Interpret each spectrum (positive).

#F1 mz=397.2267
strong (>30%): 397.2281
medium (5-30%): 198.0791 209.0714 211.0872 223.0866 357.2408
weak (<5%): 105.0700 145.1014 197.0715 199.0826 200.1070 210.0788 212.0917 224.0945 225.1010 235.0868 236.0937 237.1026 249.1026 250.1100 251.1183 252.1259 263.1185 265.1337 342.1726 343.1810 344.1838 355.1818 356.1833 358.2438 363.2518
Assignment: Ion formula C27H29N2O+; adduct and structure open. Elutes at 1718 s.
Peaks: 397.2281 = C27H29N2O+ (precursor); 355.1818 = C24H23N2O+; 343.1810 = C23H23N2O+; 265.1337 = C17H17N2O+; 263.1185 = C17H15N2O+; 252.1259 = C16H16N2O+•; 251.1183 = C16H15N2O+; 250.1100 = C16H14N2O+•; 249.1026 = C16H13N2O+; 237.1026 = C15H13N2O+; 235.0868 = C15H11N2O+; 224.0945 = C14H12N2O+•; 223.0866 = C14H11N2O+; 211.0872 = C13H11N2O+; 210.0788 = C13H10N2O+•; 209.0714 = C13H9N2O+; 200.1070 = C13H14NO+; 198.0791 = C12H10N2O+•; 197.0715 = C12H9N2O+; 145.1014 = C11H13+; 105.0700 = C8H9+

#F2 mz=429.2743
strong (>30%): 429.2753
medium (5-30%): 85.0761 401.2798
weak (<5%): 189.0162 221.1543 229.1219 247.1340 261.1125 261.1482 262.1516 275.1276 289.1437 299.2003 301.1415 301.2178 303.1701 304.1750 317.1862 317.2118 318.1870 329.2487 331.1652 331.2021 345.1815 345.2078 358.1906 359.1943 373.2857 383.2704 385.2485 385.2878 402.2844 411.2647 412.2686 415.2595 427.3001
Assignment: Ion formula C25H37N2O4+; adduct and structure open. Elutes at 1741 s.
Peaks: 429.2753 = C25H37N2O4+ (precursor); 415.2595 = C24H35N2O4+; 411.2647 = C25H35N2O3+; 401.2798 = C24H37N2O3+; 385.2485 = C23H33N2O3+; 383.2704 = C24H35N2O2+; 373.2857 = C23H37N2O2+; 345.2078 = C21H29O4+; 345.1815 = C19H25N2O4+; 331.2021 = C19H27N2O3+; 331.1652 = C18H23N2O4+; 329.2487 = C22H33O2+; 317.2118 = C20H29O3+; 317.1862 = C18H25N2O3+; 303.1701 = C17H23N2O3+; 301.2178 = C20H29O2+; 299.2003 = C20H27O2+; 289.1437 = C17H21O4+; 275.1276 = C16H19O4+; 261.1482 = C16H21O3+; 261.1125 = C15H17O4+; 247.1340 = C15H19O3+; 229.1219 = C15H17O2+; 221.1543 = C14H21O2+; 85.0761 = C4H9N2+

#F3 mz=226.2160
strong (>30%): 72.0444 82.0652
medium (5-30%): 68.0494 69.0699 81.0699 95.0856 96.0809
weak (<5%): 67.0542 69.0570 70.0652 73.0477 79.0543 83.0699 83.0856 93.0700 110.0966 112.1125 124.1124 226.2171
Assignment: Level 3: related to the [M+H]+ ion of pentadec-2-enal oxime, CCCCCCCCCCCCC=CC=NO, with -CH2 (-14.0157 Da). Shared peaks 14, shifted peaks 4. Ion C14H28NO+, neutral C14H27NO. Likely change: one CH2 fewer (demethylated form or lower homolog). Treat the relationship as a lead only. Elutes at 1742 s.
Peaks: 226.2171 = C14H28NO+ (precursor); 124.1124 = C8H14N+; 112.1125 = C7H14N+; 110.0966 = C7H12N+; 96.0809 = C6H10N+; 95.0856 = C7H11+; 83.0856 = C6H11+; 82.0652 = C5H8N+; 81.0699 = C6H9+; 79.0543 = C6H7+; 72.0444 = C3H6NO+; 70.0652 = C4H8N+; 69.0699 = C5H9+; 68.0494 = C4H6N+; 67.0542 = C5H7+

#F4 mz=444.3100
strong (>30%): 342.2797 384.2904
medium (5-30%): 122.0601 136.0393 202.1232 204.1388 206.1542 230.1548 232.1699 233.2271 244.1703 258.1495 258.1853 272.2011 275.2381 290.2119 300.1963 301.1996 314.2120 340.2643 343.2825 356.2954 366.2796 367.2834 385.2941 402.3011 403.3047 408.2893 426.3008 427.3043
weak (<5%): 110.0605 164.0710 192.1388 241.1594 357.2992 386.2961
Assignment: Ion formula C27H42NO4+; adduct and structure open. Elutes at 1743 s.
Peaks: 426.3008 = C27H40NO3+; 408.2893 = C27H38NO2+; 402.3011 = C25H40NO3+; 384.2904 = C25H38NO2+; 366.2796 = C25H36NO+; 356.2954 = C24H38NO+; 342.2797 = C23H36NO+; 340.2643 = C23H34NO+; 314.2120 = C20H28NO2+; 300.1963 = C19H26NO2+; 290.2119 = C18H28NO2+; 275.2381 = C19H31O+; 272.2011 = C18H26NO+; 258.1853 = C17H24NO+; 258.1495 = C16H20NO2+; 244.1703 = C16H22NO+; 241.1594 = C17H21O+; 233.2271 = C17H29+; 232.1699 = C15H22NO+; 230.1548 = C15H20NO+; 206.1542 = C13H20NO+; 204.1388 = C13H18NO+; 202.1232 = C13H16NO+; 192.1388 = C12H18NO+; 164.0710 = C9H10NO2+; 136.0393 = C7H6NO2+; 122.0601 = C7H8NO+; 110.0605 = C6H8NO+

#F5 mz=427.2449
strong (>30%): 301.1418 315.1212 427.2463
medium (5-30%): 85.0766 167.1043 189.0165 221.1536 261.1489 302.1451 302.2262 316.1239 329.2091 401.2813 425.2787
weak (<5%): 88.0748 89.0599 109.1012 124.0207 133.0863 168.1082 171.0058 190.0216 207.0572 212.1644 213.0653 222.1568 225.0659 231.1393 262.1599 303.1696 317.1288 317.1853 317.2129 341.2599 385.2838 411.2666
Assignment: Ion C24H36NaO5+, likely [M+Na]+ of C24H36O5; structure open. Likely class: Benzene and substituted derivatives. Elutes at 1747 s.
Candidates for C24H36O5 [M+Na]+, with the chance of each: 2-O-octanoyl 1-O-octyl benzene-1,2-dicarboxylate, CCCCCCCCOC(=O)c1ccccc1C(=O)OC(=O)CCCCCCC 13%; not listed 87%
Peaks: 427.2463 = C24H36NaO5+ (precursor); 329.2091 = C19H30NaO3+; 317.2129 = C20H29O3+; 315.1212 = C16H20NaO5+; 301.1418 = C16H22NaO4+; 261.1489 = C16H21O3+; 231.1393 = C15H19O2+; 221.1536 = C14H21O2+; 189.0165 = C8H6NaO4+; 167.1043 = C8H16NaO2+; 109.1012 = C8H13+

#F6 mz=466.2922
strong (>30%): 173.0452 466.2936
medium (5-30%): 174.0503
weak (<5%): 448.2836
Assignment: Ion formula C27H41NNaO4+; adduct and structure open. Another ion of the same compound would help confirm this. Elutes at 1760 s.
Peaks: 466.2936 = C27H41NNaO4+ (precursor); 173.0452 = C8H8NNaO2+•

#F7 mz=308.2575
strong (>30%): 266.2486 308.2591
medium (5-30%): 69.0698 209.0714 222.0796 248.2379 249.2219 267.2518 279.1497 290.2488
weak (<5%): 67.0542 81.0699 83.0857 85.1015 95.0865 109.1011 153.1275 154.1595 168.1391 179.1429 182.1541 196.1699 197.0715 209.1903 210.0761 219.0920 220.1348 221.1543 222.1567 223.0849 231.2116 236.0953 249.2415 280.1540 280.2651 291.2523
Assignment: Ion formula C19H34NO2+; adduct and structure open. Elutes at 1764 s.
Peaks: 308.2591 = C19H34NO2+ (precursor); 290.2488 = C19H32NO+; 266.2486 = C17H32NO+; 249.2219 = C17H29O+; 248.2379 = C17H30N+; 196.1699 = C12H22NO+; 179.1429 = C12H19O+; 83.0857 = C6H11+; 81.0699 = C6H9+; 69.0698 = C5H9+

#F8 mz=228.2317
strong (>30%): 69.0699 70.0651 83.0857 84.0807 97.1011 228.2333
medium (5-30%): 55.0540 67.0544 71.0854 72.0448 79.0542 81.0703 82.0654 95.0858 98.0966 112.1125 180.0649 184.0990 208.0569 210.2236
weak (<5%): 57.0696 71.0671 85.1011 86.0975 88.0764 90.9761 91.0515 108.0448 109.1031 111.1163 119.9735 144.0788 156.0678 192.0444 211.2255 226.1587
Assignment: Ion C14H30NO+, likely [M+H]+ of C14H29NO; structure open. Elutes at 1775 s.
Candidates for C14H29NO [M+H]+, with the chance of each: N-tetradecylidenehydroxylamine, CCCCCCCCCCCCCC=NO 14%; not listed 86%
Peaks: 228.2333 = C14H30NO+ (precursor); 112.1125 = C7H14N+; 98.0966 = C6H12N+; 97.1011 = C7H13+; 95.0858 = C7H11+; 84.0807 = C5H10N+; 83.0857 = C6H11+; 82.0654 = C5H8N+; 81.0703 = C6H9+; 79.0542 = C6H7+; 72.0448 = C3H6NO+; 71.0854 = C5H11+; 70.0651 = C4H8N+; 69.0699 = C5H9+; 67.0544 = C5H7+; 55.0540 = C4H7+

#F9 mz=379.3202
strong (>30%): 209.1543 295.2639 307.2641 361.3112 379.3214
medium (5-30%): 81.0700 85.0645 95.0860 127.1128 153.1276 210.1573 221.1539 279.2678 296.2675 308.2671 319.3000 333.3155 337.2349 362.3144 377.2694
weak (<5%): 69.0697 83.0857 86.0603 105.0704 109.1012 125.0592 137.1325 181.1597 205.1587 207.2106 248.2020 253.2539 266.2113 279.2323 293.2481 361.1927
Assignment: Ion formula C24H43O3+; adduct and structure open. Elutes at 1790 s.
Peaks: 379.3214 = C24H43O3+ (precursor); 361.3112 = C24H41O2+; 333.3155 = C23H41O+; 319.3000 = C22H39O+; 307.2641 = C20H35O2+; 295.2639 = C19H35O2+; 293.2481 = C19H33O2+; 279.2678 = C19H35O+; 279.2323 = C18H31O2+; 221.1539 = C14H21O2+; 209.1543 = C13H21O2+; 153.1276 = C10H17O+; 127.1128 = C8H15O+; 125.0592 = C7H9O2+; 109.1012 = C8H13+; 95.0860 = C7H11+; 85.0645 = C5H9O+; 83.0857 = C6H11+; 81.0700 = C6H9+

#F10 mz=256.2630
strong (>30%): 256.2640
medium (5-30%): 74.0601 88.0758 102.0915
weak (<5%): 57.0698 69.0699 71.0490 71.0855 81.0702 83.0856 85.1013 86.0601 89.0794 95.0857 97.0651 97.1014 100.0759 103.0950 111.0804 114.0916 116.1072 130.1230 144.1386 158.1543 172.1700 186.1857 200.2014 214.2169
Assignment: [M+H]+ of Palmitamide (C16H33NO); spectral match. C(CCCCCCCCCCCCCC)C(N)=O Branching and double-bond position are not determined by this spectrum. (Fatty Acyls). Elutes at 1802 s.
Peaks: 256.2640 = C16H34NO+ (precursor); 186.1857 = C11H24NO+; 172.1700 = C10H22NO+; 158.1543 = C9H20NO+; 144.1386 = C8H18NO+; 130.1230 = C7H16NO+; 116.1072 = C6H14NO+; 102.0915 = C5H12NO+; 100.0759 = C5H10NO+; 97.1014 = C7H13+; 88.0758 = C4H10NO+; 86.0601 = C4H8NO+; 85.1013 = C6H13+; 83.0856 = C6H11+; 81.0702 = C6H9+; 74.0601 = C3H8NO+; 71.0855 = C5H11+; 71.0490 = C4H7O+; 69.0699 = C5H9+; 57.0698 = C4H9+

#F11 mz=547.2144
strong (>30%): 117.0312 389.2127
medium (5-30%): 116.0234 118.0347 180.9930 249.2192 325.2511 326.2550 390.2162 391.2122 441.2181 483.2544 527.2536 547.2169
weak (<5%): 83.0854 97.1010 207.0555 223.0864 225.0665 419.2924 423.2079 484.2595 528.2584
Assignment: Ion C27H40NaO6S2+, likely [M+Na]+ of C27H40O6S2; structure open. Elutes at 1825 s.
Candidates for C27H40O6S2 [M+Na]+, with the chance of each: diphenyl pentadecane-1,1-disulfonate, CCCCCCCCCCCCCCC(S(=O)(=O)Oc1ccccc1)S(=O)(=O)Oc1ccccc1 49%; not listed 51%
Peaks: 547.2169 = C27H40NaO6S2+ (precursor); 483.2544 = C27H40NaO4S+; 325.2511 = C21H34NaO+; 249.2192 = C15H30NaO+; 180.9930 = C6H6NaO3S+; 117.0312 = C6H6NaO+; 116.0234 = C6H5NaO+•

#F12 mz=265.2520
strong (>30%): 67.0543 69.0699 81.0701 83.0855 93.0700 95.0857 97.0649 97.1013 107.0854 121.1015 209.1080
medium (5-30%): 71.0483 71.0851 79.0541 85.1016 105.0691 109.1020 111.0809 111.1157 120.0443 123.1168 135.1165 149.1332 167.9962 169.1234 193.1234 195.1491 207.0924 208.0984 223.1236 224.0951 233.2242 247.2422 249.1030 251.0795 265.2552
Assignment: Ion formula C18H33O+; adduct and structure open. Likely class: Fatty Acyls. Elutes at 1828 s.
Peaks: 265.2552 = C18H33O+ (precursor); 247.2422 = C18H31+; 149.1332 = C11H17+; 135.1165 = C10H15+; 123.1168 = C9H15+; 121.1015 = C9H13+; 111.0809 = C7H11O+; 109.1020 = C8H13+; 107.0854 = C8H11+; 97.1013 = C7H13+; 97.0649 = C6H9O+; 95.0857 = C7H11+; 93.0700 = C7H9+; 85.1016 = C6H13+; 83.0855 = C6H11+; 81.0701 = C6H9+; 79.0541 = C6H7+; 71.0851 = C5H11+; 69.0699 = C5H9+; 67.0543 = C5H7+

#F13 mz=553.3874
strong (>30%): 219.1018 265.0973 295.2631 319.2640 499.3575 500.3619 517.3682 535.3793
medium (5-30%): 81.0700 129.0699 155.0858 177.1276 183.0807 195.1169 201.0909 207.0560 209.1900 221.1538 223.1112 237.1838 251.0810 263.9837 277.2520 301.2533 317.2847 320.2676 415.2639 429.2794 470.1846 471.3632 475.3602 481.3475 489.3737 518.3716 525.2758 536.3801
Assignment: Ion formula C35H53O5+; adduct and structure open. Elutes at 1843 s.
Peaks: 535.3793 = C35H51O4+; 517.3682 = C35H49O3+; 499.3575 = C35H47O2+; 489.3737 = C34H49O2+; 481.3475 = C35H45O+; 471.3632 = C34H47O+; 319.2640 = C21H35O2+; 317.2847 = C22H37O+; 301.2533 = C21H33O+; 295.2631 = C19H35O2+; 221.1538 = C14H21O2+; 219.1018 = C13H15O3+; 209.1900 = C14H25O+; 201.0909 = C13H13O2+; 195.1169 = C15H15+; 183.0807 = C13H11O+; 177.1276 = C12H17O+; 155.0858 = C12H11+; 129.0699 = C10H9+; 81.0700 = C6H9+

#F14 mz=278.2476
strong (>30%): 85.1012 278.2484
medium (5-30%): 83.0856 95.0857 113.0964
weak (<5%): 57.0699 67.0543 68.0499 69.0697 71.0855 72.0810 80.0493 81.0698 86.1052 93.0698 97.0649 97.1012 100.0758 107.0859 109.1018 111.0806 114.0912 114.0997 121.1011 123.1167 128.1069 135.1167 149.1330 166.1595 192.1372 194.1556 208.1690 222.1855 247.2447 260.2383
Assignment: Tentative composition C18H32NO+. Elutes at 1858 s.
Peaks: 278.2484 = C18H32NO+ (precursor); 166.1595 = C11H20N+; 121.1011 = C9H13+; 113.0964 = C7H13O+; 97.1012 = C7H13+; 97.0649 = C6H9O+; 95.0857 = C7H11+; 93.0698 = C7H9+; 85.1012 = C6H13+; 83.0856 = C6H11+; 81.0698 = C6H9+; 69.0697 = C5H9+; 67.0543 = C5H7+; 57.0699 = C4H9+

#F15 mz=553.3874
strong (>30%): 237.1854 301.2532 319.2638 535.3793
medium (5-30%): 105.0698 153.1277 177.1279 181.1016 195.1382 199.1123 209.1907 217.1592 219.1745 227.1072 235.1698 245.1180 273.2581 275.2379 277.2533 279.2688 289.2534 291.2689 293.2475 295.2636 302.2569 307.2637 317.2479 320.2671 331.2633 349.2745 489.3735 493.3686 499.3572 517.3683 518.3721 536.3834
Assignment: Tentative composition C35H53O5+. Elutes at 1883 s.
Peaks: 535.3793 = C35H51O4+; 517.3683 = C35H49O3+; 499.3572 = C35H47O2+; 493.3686 = C33H49O3+; 489.3735 = C34H49O2+; 349.2745 = C22H37O3+; 331.2633 = C22H35O2+; 319.2638 = C21H35O2+; 317.2479 = C21H33O2+; 307.2637 = C20H35O2+; 301.2532 = C21H33O+; 295.2636 = C19H35O2+; 293.2475 = C19H33O2+; 291.2689 = C20H35O+; 289.2534 = C20H33O+; 279.2688 = C19H35O+; 277.2533 = C19H33O+; 275.2379 = C19H31O+; 273.2581 = C20H33+; 245.1180 = C15H17O3+; 237.1854 = C15H25O2+; 235.1698 = C15H23O2+; 227.1072 = C15H15O2+; 219.1745 = C15H23O+; 217.1592 = C15H21O+; 209.1907 = C14H25O+; 199.1123 = C14H15O+; 195.1382 = C12H19O2+; 181.1016 = C14H13+; 177.1279 = C12H17O+; 153.1277 = C10H17O+; 105.0698 = C8H9+

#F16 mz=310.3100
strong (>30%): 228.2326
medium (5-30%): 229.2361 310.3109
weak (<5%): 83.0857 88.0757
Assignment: Ion C20H40NO+, likely [M+H]+ of C20H39NO; structure open. Elutes at 1906 s.
Candidates for C20H39NO [M+H]+, with the chance of each: N-cyclohexyltetradecanamide, CCCCCCCCCCCCCC(=O)NC1CCCCC1 46%; not listed 54%
Peaks: 310.3109 = C20H40NO+ (precursor); 228.2326 = C14H30NO+

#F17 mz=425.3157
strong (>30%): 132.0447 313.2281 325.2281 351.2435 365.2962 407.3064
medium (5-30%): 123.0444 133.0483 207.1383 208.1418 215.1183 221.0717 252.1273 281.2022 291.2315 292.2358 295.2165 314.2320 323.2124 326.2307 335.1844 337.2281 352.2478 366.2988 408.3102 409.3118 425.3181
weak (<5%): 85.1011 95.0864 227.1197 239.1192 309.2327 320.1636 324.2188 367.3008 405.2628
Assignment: Ion C27H41N2O2+, likely [M+H]+ of C27H40N2O2; structure open. Elutes at 1912 s.
Peaks: 425.3181 = C27H41N2O2+ (precursor); 407.3064 = C27H39N2O+; 365.2962 = C25H37N2+; 351.2435 = C23H31N2O+; 337.2281 = C22H29N2O+; 325.2281 = C21H29N2O+; 323.2124 = C21H27N2O+; 313.2281 = C20H29N2O+; 309.2327 = C21H29N2+; 295.2165 = C20H27N2+; 291.2315 = C19H31O2+; 281.2022 = C19H25N2+; 215.1183 = C13H15N2O+; 207.1383 = C13H19O2+; 132.0447 = C8H6NO+; 123.0444 = C7H7O2+

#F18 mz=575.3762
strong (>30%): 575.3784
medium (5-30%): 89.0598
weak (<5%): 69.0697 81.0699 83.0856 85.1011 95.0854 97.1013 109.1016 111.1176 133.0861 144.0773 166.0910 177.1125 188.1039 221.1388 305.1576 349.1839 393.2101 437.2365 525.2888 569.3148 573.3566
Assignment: Ion C28H56NaO10+, likely [M+Na]+ of C28H56O10; structure open. Elutes at 1948 s.
Peaks: 575.3784 = C28H56NaO10+ (precursor); 437.2365 = C18H38NaO10+; 393.2101 = C16H34NaO9+; 349.1839 = C14H30NaO8+; 305.1576 = C12H26NaO7+; 221.1388 = C10H21O5+; 177.1125 = C8H17O4+; 133.0861 = C6H13O3+; 111.1176 = C8H15+; 109.1016 = C8H13+; 97.1013 = C7H13+; 95.0854 = C7H11+; 89.0598 = C4H9O2+; 85.1011 = C6H13+; 83.0856 = C6H11+; 81.0699 = C6H9+; 69.0697 = C5H9+

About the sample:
Sample origin: Pseudomonas aurantiaca
MS platform: maXis
Preparation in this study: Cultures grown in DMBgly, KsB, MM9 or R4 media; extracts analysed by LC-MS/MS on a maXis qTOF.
Sample: medium: KsB; strain: PB-St2
Dataset: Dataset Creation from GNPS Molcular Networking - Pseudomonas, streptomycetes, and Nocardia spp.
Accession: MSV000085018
